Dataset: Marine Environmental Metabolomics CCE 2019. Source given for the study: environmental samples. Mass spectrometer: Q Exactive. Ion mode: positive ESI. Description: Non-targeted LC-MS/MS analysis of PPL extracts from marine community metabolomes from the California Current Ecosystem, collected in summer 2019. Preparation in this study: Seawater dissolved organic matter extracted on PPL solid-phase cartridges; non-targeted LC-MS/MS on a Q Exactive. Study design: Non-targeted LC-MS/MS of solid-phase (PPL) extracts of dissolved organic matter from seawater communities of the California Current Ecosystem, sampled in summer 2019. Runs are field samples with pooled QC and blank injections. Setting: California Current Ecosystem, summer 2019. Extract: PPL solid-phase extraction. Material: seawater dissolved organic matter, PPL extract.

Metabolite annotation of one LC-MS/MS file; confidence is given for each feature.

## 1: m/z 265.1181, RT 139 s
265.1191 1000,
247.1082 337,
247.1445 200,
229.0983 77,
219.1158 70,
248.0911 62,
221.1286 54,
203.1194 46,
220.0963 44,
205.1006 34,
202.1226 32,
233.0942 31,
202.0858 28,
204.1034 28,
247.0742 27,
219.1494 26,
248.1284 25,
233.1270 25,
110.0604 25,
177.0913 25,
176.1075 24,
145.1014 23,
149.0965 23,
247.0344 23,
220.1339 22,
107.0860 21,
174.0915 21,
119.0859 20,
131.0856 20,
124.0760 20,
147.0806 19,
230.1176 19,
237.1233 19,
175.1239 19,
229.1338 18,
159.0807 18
Composition C13H17N2O4+; not identified further.
Peak assignments: m/z 107.0860 C8H11+ loss of C5H6N2O4 | m/z 110.0604 C6H8NO+ loss of C7H9NO3 | m/z 119.0859 C9H11+ loss of C4H6N2O4 | m/z 124.0760 C7H10NO+ loss of C6H7NO3 | m/z 131.0856 C10H11+ loss of C3H6N2O4 | m/z 147.0806 C10H11O+ loss of C3H6N2O3 | m/z 149.0965 C10H13O+ loss of C3H4N2O3 | m/z 159.0807 C11H11O+ loss of C2H6N2O3 | m/z 174.0915 C11H12NO+ loss of C2H5NO3 | m/z 175.1239 C11H15N2+ loss of C2H2O4 | m/z 176.1075 C11H14NO+ loss of C2H3NO3 | m/z 177.0913 C11H13O2+ loss of C2H4N2O2 | m/z 202.0858 C12H12NO2+ loss of CH5NO2 | m/z 221.1286 C12H17N2O2+ loss of CO2 | m/z 229.0983 C13H13N2O2+ loss of 2 H2O | m/z 237.1233 C12H17N2O3+ loss of CO | m/z 247.1082 C13H15N2O3+ loss of H2O | m/z 265.1191 precursor

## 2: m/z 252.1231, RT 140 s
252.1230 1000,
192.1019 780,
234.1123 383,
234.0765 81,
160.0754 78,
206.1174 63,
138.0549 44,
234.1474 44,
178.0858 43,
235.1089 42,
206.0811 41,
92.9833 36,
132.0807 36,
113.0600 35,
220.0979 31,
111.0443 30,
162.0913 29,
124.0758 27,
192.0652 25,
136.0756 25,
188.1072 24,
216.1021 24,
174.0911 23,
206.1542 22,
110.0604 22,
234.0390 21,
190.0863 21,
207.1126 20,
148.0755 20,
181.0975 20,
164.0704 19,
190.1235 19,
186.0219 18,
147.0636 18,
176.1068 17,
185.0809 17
Likely formula C13H17NO4 ([M+H]+, ion C13H18NO4+).
Peak assignments: m/z 113.0600 C6H9O2+ loss of C7H9NO2 | m/z 132.0807 C9H10N+ loss of C4H8O4 | m/z 138.0549 C7H8NO2+ loss of C6H10O2 | m/z 160.0754 C10H10NO+ loss of C3H8O3 | m/z 178.0858 C10H12NO2+ loss of C3H6O2 | m/z 192.1019 C11H14NO2+ loss of C2H4O2 | m/z 206.0811 C11H12NO3+ loss of C2H6O | m/z 206.1174 C12H16NO2+ loss of CH2O2 | m/z 220.0979 C12H14NO3+ loss of CH4O | m/z 234.1123 C13H16NO3+ loss of H2O | m/z 252.1230 precursor

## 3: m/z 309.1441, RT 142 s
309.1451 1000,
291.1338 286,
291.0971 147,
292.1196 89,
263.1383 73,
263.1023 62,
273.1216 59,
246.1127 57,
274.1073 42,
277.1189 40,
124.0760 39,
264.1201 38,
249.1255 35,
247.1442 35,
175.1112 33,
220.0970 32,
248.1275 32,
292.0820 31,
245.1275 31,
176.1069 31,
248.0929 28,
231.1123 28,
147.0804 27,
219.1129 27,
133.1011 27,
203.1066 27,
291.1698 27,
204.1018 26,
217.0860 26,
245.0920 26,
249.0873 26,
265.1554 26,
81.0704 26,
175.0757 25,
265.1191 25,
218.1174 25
Composition C15H21N2O5+; not identified further.
Peak assignments: m/z 81.0704 C6H9+ | m/z 124.0760 C7H10NO+ loss of C8H11NO4 | m/z 147.0804 C10H11O+ loss of C5H10N2O4 | m/z 175.0757 C11H11O2+ loss of C4H10N2O3 | m/z 175.1112 C12H15O+ loss of C3H6N2O4 | m/z 176.1069 C11H14NO+ loss of C4H7NO4 | m/z 203.1066 C13H15O2+ loss of C2H6N2O3 | m/z 204.1018 C12H14NO2+ loss of C3H7NO3 | m/z 217.0860 C13H13O3+ loss of C2H8N2O2 | m/z 218.1174 C13H16NO2+ loss of C2H5NO3 | m/z 219.1129 C12H15N2O2+ loss of C3H6O3 | m/z 220.0970 C12H14NO3+ loss of C3H7NO2 | m/z 245.0920 C13H13N2O3+ loss of C2H8O2 | m/z 246.1127 C14H16NO3+ loss of CH5NO2 | m/z 247.1442 C14H19N2O2+ loss of CH2O3 | m/z 248.0929 C13H14NO4+ loss of C2H7NO | m/z 249.0873 C12H13N2O4+ loss of C3H8O | m/z 263.1023 C13H15N2O4+ loss of C2H6O | m/z 265.1191 C13H17N2O4+ loss of C2H4O | m/z 265.1554 C14H21N2O3+ loss of CO2 | m/z 274.1073 C15H16NO4+ loss of H2O + NH3 | m/z 277.1189 C14H17N2O4+ loss of CH4O | m/z 291.1338 C15H19N2O4+ loss of H2O | m/z 292.1196 C15H18NO5+ loss of NH3 | m/z 309.1451 precursor
